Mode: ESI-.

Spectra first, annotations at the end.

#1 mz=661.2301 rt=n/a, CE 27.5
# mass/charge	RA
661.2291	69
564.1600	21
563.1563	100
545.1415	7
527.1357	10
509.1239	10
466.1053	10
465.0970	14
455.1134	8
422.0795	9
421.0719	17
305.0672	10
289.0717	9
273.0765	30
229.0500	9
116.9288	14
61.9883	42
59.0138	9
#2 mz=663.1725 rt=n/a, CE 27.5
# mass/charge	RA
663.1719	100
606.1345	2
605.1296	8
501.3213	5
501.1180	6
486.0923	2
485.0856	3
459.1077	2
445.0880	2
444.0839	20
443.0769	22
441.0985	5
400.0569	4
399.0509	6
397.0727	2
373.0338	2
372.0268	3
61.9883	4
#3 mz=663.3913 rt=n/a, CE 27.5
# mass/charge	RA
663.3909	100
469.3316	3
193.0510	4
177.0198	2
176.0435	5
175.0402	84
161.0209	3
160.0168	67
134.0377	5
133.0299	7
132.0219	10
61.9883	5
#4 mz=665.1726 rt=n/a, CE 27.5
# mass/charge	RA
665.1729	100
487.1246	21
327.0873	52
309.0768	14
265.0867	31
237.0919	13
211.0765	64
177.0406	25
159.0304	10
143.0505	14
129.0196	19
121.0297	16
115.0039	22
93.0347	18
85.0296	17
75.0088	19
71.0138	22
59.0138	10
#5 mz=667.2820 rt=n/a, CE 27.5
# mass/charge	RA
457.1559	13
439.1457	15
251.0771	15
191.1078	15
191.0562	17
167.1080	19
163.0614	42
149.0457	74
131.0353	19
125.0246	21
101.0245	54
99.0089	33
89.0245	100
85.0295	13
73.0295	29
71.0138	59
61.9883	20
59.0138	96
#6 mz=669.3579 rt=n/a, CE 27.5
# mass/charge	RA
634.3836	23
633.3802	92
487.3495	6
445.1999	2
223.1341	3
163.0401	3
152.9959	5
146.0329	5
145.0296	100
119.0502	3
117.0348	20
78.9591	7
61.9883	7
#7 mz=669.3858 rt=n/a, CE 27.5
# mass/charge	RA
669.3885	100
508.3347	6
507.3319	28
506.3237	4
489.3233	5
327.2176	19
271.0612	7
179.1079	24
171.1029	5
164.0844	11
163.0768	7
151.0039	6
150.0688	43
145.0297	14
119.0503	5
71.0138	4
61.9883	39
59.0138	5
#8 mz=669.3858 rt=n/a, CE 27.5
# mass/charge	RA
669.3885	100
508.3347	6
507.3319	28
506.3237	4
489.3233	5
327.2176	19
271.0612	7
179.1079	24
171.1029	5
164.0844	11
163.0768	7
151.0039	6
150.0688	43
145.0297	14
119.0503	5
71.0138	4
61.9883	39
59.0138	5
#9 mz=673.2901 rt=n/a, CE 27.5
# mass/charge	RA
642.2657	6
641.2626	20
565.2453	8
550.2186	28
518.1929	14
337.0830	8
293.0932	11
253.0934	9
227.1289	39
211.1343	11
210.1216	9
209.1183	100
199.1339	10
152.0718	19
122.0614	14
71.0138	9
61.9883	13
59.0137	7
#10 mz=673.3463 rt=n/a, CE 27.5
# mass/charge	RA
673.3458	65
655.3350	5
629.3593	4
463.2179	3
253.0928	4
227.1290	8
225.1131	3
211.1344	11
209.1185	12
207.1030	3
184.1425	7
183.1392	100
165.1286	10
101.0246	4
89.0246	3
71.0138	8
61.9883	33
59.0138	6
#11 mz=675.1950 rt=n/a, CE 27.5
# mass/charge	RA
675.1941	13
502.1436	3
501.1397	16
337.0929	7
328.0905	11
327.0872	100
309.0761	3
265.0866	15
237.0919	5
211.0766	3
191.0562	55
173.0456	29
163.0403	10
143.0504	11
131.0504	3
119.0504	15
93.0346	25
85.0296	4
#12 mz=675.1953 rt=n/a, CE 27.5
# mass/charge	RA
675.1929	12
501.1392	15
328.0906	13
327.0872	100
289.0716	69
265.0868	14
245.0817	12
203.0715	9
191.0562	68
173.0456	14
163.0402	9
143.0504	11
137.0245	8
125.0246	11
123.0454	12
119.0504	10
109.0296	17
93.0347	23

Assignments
1 (661.2301): Not annotated.
2 (663.1725): Not annotated.
3 (663.3913): Likely formula C40H56O8 ([M-H]-, ion C40H55O8-).
Peak assignments: 133.0299: C8H5O2- | 175.0402: C10H7O3- | 193.0510: C10H9O4- | 663.3909: precursor
Chance of each structure for C40H56O8 [M-H]-: 8% 3-O-trans-Feruloyleuscaphic acid, COc1cc(C=CC(=O)OC2C(O)CC3(C)C(CCC4(C)C3CC=C3C5C(C(=O)O)(CCC(C)C5(C)O)CCC34C)C2(C)C)ccc1O | 4% COc1cc(C=CC(=O)OCC2(C)C(O)CCC3(C)C2CCC2(C)C3CC=C3C4C(C(=O)O)(CCC(C)C4(C)O)CCC32C)ccc1O | 88% none of these
4 (665.1726): Likely formula C30H34O17 ([M-H]-, ion C30H33O17-).
Peak assignments: 59.0138: C2H3O2- | 71.0138: C3H3O2- | 75.0088: C2H3O3- | 85.0296: C4H5O2- | 93.0347: C6H5O- | 115.0039: C4H3O4- | 121.0297: C7H5O2- | 129.0196: C5H5O4- | 143.0505: C10H7O- | 159.0304: C6H7O5- | 177.0406: C6H9O6- | 211.0765: C14H11O2- | 237.0919: C16H13O2- | 265.0867: C17H13O3- | 309.0768: C18H13O5- | 327.0873: C18H15O6- | 487.1246: C24H23O11- | 665.1729: precursor
5 (667.2820): Best ion formula, uncertain: C29H47O17-.
Peak assignments: 59.0138: C2H3O2- | 71.0138: C3H3O2- | 73.0295: C3H5O2- | 85.0295: C4H5O2- | 89.0245: C3H5O3- | 99.0089: C4H3O3- | 101.0245: C4H5O3- | 125.0246: C6H5O3- | 131.0353: C5H7O4- | 149.0457: C5H9O5- | 163.0614: C6H11O5- | 167.1080: C10H15O2- | 191.0562: C7H11O6- | 191.1078: C12H15O2- | 251.0771: C9H15O8- | 439.1457: C17H27O13- | 457.1559: C17H29O14-
6 (669.3579): Likely formula C39H54O7 ([M+Cl]-, ion C39H54ClO7-).
Peak assignments: 78.9591: CClO2- | 117.0348: C8H5O- | 145.0296: C9H5O2- | 152.9959: C4H6ClO4- | 633.3802: C39H53O7-
Chance of each structure for C39H54O7 [M+Cl]-: 10% 3-O-trans-p-coumaroyltormentic acid, CC1CCC2(C(=O)O)CCC3(C)C(=CCC4C5(C)CC(O)C(OC(=O)C=Cc6ccc(O)cc6)C(C)(C)C5CCC43C)C2C1(C)O | 6% 3-O-Coumaroylarjunolic acid, CC1(C)CCC2(C(=O)O)CCC3(C)C(=CCC4C5(C)CC(O)C(OC(=O)C=Cc6ccc(O)cc6)C(C)(CO)C5CCC43C)C2C1 | 6% 3-O-Coumaroylasiatic acid, CC1CCC2(C(=O)O)CCC3(C)C(=CCC4C5(C)CC(O)C(OC(=O)C=Cc6ccc(O)cc6)C(C)(CO)C5CCC43C)C2C1C | 78% none of these
7 (669.3858): The ion is C35H57O12-.
Peak assignments: 59.0138: C2H3O2- | 71.0138: C3H3O2- | 119.0503: C8H7O- | 145.0297: C9H5O2- | 150.0688: C9H10O2-• | 163.0768: C10H11O2- | 164.0844: C10H12O2-• | 171.1029: C9H15O3- | 179.1079: C11H15O2- | 271.0612: C15H11O5- | 327.2176: C18H31O5- | 489.3233: C29H45O6- | 506.3237: C29H46O7-• | 507.3319: C29H47O7- | 669.3885: precursor
8 (669.3858): The ion is C35H57O12-.
Peak assignments: 59.0138: C2H3O2- | 71.0138: C3H3O2- | 119.0503: C8H7O- | 145.0297: C9H5O2- | 150.0688: C9H10O2-• | 163.0768: C10H11O2- | 164.0844: C10H12O2-• | 171.1029: C9H15O3- | 179.1079: C11H15O2- | 271.0612: C15H11O5- | 327.2176: C18H31O5- | 489.3233: C29H45O6- | 506.3237: C29H46O7-• | 507.3319: C29H47O7- | 669.3885: precursor
9 (673.2901): The ion is C36H41N4O9-. Likely class: Tetrapyrroles and derivatives.
Peak assignments: 59.0137: C2H3O2- | 71.0138: C3H3O2- | 122.0614: C7H8NO- | 152.0718: C8H10NO2- | 199.1339: C11H19O3- | 209.1183: C12H17O3- | 211.1343: C12H19O3- | 227.1289: C12H19O4- | 253.0934: C9H17O8- | 293.0932: C17H13N2O3- | 337.0830: C18H13N2O5- | 518.1929: C28H28N3O7- | 550.2186: C29H32N3O8- | 641.2626: C35H37N4O8-
10 (673.3463): The ion is C33H53O14-.
Peak assignments: 59.0138: C2H3O2- | 71.0138: C3H3O2- | 101.0246: C4H5O3- | 165.1286: C11H17O- | 183.1392: C11H19O2- | 209.1185: C12H17O3- | 211.1344: C12H19O3- | 227.1290: C12H19O4- | 253.0928: C9H17O8- | 655.3350: C33H51O13- | 673.3458: precursor
11 (675.1950): Likely formula C32H36O16 ([M-H]-, ion C32H35O16-).
Peak assignments: 85.0296: C4H5O2- | 93.0346: C6H5O- | 119.0504: C8H7O- | 143.0504: C10H7O- | 163.0403: C9H7O3- | 173.0456: C7H9O5- | 191.0562: C7H11O6- | 237.0919: C16H13O2- | 265.0866: C17H13O3- | 327.0872: C18H15O6- | 337.0929: C16H17O8- | 501.1397: C25H25O11- | 675.1941: precursor
Chance of each structure for C32H36O16 [M-H]-: 20% O=C(OC1CC(O)(C(=O)O)CC(O)C1O)C1C(c2ccc(O)cc2)C(C(=O)OC2CC(O)(C(=O)O)CC(O)C2O)C1c1ccc(O)cc1 (in silico) | 80% none of these
12 (675.1953): Likely formula C32H36O16 ([M-H]-, ion C32H35O16-). Likely class: Organooxygen compounds.
Peak assignments: 93.0347: C6H5O- | 109.0296: C6H5O2- | 119.0504: C8H7O- | 123.0454: C7H7O2- | 125.0246: C6H5O3- | 137.0245: C7H5O3- | 143.0504: C10H7O- | 163.0402: C9H7O3- | 173.0456: C7H9O5- | 191.0562: C7H11O6- | 203.0715: C12H11O3- | 245.0817: C14H13O4- | 265.0868: C17H13O3- | 289.0716: C15H13O6- | 327.0872: C18H15O6- | 501.1392: C25H25O11- | 675.1929: precursor
Chance of each structure for C32H36O16 [M-H]-: 15% O=C(OC1CC(O)(C(=O)O)CC(O)C1O)C1C(c2ccc(O)cc2)C(C(=O)OC2CC(O)(C(=O)O)CC(O)C2O)C1c1ccc(O)cc1 (in silico) | 85% none of these
